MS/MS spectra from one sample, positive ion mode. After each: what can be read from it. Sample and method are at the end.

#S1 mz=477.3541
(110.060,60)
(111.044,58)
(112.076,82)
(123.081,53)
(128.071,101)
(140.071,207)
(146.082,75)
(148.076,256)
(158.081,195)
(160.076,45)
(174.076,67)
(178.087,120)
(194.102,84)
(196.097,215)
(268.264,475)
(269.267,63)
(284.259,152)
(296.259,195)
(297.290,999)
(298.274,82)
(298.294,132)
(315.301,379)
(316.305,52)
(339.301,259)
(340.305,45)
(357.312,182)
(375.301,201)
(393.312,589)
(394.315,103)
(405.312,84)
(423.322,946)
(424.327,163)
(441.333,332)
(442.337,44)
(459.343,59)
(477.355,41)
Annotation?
Tentative composition C24H49N2O7+. tR 350 s.

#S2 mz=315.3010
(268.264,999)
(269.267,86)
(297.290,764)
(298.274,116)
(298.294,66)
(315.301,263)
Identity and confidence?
Assigned ions: 298.274 C18H36NO2+, 297.290 C18H37N2O+, 268.264 C17H34NO+. Ion C18H39N2O2+, likely [M+H]+ of C18H38N2O2; structure open. tR 368 s.

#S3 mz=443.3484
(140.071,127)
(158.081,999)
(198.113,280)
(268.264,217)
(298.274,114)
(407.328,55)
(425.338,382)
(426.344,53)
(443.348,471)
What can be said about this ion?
Main product ions: 425.338 C24H45N2O4+, 268.264 C17H34NO+, 198.113 C10H16NO3+, 158.081 C7H12NO3+. Tentative composition C24H47N2O5+. tR 376 s.

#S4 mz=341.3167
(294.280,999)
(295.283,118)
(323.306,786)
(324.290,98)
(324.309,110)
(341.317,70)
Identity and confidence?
Ion C20H41N2O2+, likely [M+H]+ of C20H40N2O2; structure open. tR 379 s.

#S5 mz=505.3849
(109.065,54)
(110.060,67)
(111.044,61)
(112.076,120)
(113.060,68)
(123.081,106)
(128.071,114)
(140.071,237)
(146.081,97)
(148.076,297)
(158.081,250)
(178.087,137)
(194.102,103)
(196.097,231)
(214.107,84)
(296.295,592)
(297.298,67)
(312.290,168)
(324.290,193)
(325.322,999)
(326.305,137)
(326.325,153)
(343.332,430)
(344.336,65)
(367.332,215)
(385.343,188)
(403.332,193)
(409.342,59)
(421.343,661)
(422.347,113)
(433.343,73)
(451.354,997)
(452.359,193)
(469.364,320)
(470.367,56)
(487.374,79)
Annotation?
Peaks explained: 469.364 C26H49N2O5+, 451.354 C26H47N2O4+, 421.343 C25H45N2O3+, 343.332 C20H43N2O2+, 325.322 C20H41N2O+, 296.295 C19H38NO+. Ion C26H53N2O7+, likely [M+H]+ of C26H52N2O7; structure open. tR 384 s.

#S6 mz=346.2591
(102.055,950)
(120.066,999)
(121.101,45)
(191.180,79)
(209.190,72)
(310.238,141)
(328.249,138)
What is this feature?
Ion C18H36NO5+, likely [M+H]+ of C18H35NO5; structure open. tR 391 s.

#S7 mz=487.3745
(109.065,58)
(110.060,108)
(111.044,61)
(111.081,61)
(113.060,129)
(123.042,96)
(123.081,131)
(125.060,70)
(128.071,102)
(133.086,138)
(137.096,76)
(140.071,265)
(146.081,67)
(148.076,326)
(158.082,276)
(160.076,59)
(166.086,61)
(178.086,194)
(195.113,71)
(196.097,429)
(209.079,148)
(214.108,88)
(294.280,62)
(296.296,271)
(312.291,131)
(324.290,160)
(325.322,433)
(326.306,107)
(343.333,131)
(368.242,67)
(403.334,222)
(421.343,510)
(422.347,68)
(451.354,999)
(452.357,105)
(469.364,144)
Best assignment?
Fragments: 451.354 C26H47N2O4+, 421.343 C25H45N2O3+. Tentative composition C26H51N2O6+. tR 393 s.

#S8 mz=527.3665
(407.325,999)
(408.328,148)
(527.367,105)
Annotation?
Ion C26H52N2NaO7+, likely [M+Na]+ of C26H52N2O7; structure open. This ion alone may not settle the call. tR 393 s.

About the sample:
Source: Paraburkholderia sp. GV052
MS platform: Q Exactive
Medium: R2A
Strain: Paraburkholderia sp. GV052
Method: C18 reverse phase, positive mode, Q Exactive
Extract: methanol-water (1:1)
Material: culture supernatant
Data set: Populus trees 153 microbial isolates
